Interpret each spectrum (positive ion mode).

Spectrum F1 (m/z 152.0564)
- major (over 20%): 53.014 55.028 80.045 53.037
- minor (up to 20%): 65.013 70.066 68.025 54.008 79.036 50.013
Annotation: Ion formula C5H6N5O+; adduct and structure open. Eluted at 0.3 min.
Peak formulas, by exact mass: 65.013 C3HN2+; 55.028 C2H3N2+; 53.014 C2HN2+

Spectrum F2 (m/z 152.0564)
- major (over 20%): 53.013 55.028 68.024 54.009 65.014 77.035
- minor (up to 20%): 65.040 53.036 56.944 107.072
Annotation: Ion formula C5H6N5O+; adduct and structure open. Eluted at 0.4 min.
Peak formulas, by exact mass: 65.014 C3HN2+; 55.028 C2H3N2+; 53.013 C2HN2+

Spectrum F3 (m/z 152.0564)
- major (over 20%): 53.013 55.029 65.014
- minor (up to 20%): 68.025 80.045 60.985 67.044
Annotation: Ion formula C5H6N5O+; adduct and structure open. Eluted at 0.4 min.
Peak formulas, by exact mass: 65.014 C3HN2+; 55.029 C2H3N2+; 53.013 C2HN2+

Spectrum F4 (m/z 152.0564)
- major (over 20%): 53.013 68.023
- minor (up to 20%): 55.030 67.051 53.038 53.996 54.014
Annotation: Ion formula C5H6N5O+; adduct and structure open. Eluted at 0.4 min.
Peak formulas, by exact mass: 55.030 C2H3N2+; 53.996 C2NO+; 53.013 C2HN2+

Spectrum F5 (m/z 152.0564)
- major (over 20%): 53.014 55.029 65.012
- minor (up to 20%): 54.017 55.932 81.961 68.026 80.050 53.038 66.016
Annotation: Ion formula C5H6N5O+; adduct and structure open. Likely class: Imidazopyrimidines. Eluted at 0.4 min.
Peak formulas, by exact mass: 65.012 C3HN2+; 55.029 C2H3N2+; 53.014 C2HN2+

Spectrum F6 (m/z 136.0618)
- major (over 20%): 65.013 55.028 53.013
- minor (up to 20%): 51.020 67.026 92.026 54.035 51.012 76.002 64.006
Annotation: Ion formula C5H6N5+; adduct and structure open. Eluted at 0.5 min.
Peak formulas, by exact mass: 65.013 C3HN2+; 55.028 C2H3N2+; 54.035 C3H4N+; 53.013 C2HN2+

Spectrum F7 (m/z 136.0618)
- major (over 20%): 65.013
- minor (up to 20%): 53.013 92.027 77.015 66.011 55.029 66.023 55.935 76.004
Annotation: Ion formula C5H6N5+; adduct and structure open. Eluted at 0.5 min.
Peak formulas, by exact mass: 65.013 C3HN2+; 55.029 C2H3N2+; 53.013 C2HN2+

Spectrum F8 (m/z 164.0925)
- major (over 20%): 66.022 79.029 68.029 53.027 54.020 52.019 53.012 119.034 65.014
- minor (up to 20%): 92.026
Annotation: C7H10N5+; most likely C7H9N5 as [M+H]+. No structure assigned. Eluted at 0.6 min.
Ranked candidates for C7H9N5 [M+H]+: 6-dimethylaminopurine, CN(C)c1ncnc2nc[nH]c12, p=45%; none of these, p=55%
Peak formulas, by exact mass: 119.034 C5H3N4+; 79.029 C4H3N2+; 65.014 C3HN2+; 53.012 C2HN2+; 52.019 C3H2N+

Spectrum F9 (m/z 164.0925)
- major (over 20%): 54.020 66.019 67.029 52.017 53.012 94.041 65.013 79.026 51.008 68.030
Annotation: C7H10N5+; most likely C7H9N5 as [M+H]+. No structure assigned. Eluted at 0.6 min.
Ranked candidates for C7H9N5 [M+H]+: 6-dimethylaminopurine, CN(C)c1ncnc2nc[nH]c12, p=19%; N-ethyl-7H-purin-6-amine, CCNc1ncnc2nc[nH]c12, p=4%; none of these, p=77%
Peak formulas, by exact mass: 94.041 C4H4N3+; 67.029 C3H3N2+; 65.013 C3HN2+; 53.012 C2HN2+; 52.017 C3H2N+

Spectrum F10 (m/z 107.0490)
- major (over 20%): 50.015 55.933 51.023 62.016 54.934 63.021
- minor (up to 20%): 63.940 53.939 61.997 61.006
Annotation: Ion formula C7H7O+; adduct and structure open. Eluted at 0.8 min.
Peak formulas, by exact mass: 63.021 C5H3+; 51.023 C4H3+

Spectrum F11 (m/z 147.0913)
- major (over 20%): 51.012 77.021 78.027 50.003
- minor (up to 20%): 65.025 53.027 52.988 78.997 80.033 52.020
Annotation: Ion formula C9H11N2+; adduct and structure open. Another ion of the same compound would help confirm this. Eluted at 0.9 min.
Peak formulas, by exact mass: 50.003 C3N+

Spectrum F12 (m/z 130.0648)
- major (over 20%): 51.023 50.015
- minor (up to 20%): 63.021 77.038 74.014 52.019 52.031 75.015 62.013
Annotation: Quinoline, C9H7N, [M+H]+, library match (level 2). SMILES c1ccc2ncccc2c1. Eluted at 1.2 min.
Peak formulas, by exact mass: 77.038 C6H5+ phenyl; 63.021 C5H3+; 51.023 C4H3+

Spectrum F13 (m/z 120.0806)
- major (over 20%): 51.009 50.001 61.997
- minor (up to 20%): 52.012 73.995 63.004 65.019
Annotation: Ion formula C8H10N+; adduct and structure open. Eluted at 1.3 min.
Peak formulas, by exact mass: 50.001 C3N+

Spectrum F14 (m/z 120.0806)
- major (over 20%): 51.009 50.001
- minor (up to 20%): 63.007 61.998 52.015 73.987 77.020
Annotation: Ion formula C8H10N+; adduct and structure open. Eluted at 1.3 min.
Peak formulas, by exact mass: 50.001 C3N+

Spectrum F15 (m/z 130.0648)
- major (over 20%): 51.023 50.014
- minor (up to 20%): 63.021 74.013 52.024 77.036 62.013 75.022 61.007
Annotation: C9H7N, seen as [M+H]+. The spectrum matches Quinoline, c1ccnc2ccccc12 (MSI level 2). Compound class: Organoheterocyclic compounds > Quinolines and derivatives. Eluted at 1.3 min.
Peak formulas, by exact mass: 63.021 C5H3+; 51.023 C4H3+

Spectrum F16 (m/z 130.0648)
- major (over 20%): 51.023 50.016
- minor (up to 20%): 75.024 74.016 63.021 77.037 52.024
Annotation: Level 2: Quinoline | C9H7N | [M+H]+ | c1ccc2ncccc2c1. Class: Organoheterocyclic compounds / Quinolines and derivatives. Eluted at 1.3 min.
Peak formulas, by exact mass: 77.037 C6H5+ phenyl; 63.021 C5H3+; 51.023 C4H3+

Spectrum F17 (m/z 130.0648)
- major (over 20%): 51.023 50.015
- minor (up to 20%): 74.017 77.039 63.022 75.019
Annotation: [M+H]+ of Quinoline (C9H7N); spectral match. c1ccc2ncccc2c1. (Quinolines and derivatives). Eluted at 1.3 min.
Peak formulas, by exact mass: 77.039 C6H5+ phenyl; 63.022 C5H3+; 51.023 C4H3+

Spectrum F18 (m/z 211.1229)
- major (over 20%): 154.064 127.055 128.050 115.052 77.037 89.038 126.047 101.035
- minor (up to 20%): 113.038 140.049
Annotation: C14H15N2+; most likely C14H14N2 as [M+H]+. No structure assigned. Eluted at 1.3 min.
Ranked candidates for C14H14N2 [M+H]+: 1-propyl-9H-pyrido[3,4-b]indole, CCCc1nccc2c1[nH]c1ccccc12, p=41%; none of these, p=59%
Peak formulas, by exact mass: 154.064 C11H8N+; 140.049 C10H6N+; 128.050 C9H6N+; 127.055 C10H7+; 115.052 C9H7+; 113.038 C9H5+; 89.038 C7H5+; 77.037 C6H5+

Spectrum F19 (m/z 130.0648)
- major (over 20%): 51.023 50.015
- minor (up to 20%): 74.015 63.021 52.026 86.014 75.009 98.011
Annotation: Quinoline, C9H7N, [M+H]+, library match (level 2). SMILES c1ccc2ncccc2c1. Belongs to Organoheterocyclic compounds / Quinolines and derivatives. Eluted at 1.3 min.
Peak formulas, by exact mass: 63.021 C5H3+; 51.023 C4H3+

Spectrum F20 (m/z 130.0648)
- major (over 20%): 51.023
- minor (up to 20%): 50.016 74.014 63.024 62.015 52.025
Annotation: Putatively Quinoline (C9H7N, [M+H]+): c1ccc2ncccc2c1. (Quinolines and derivatives). Eluted at 1.4 min.
Peak formulas, by exact mass: 63.024 C5H3+; 51.023 C4H3+

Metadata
Organism or sample type: Antarctic bacteria
MS platform: Agilent QTOF
Medium: M2
Title: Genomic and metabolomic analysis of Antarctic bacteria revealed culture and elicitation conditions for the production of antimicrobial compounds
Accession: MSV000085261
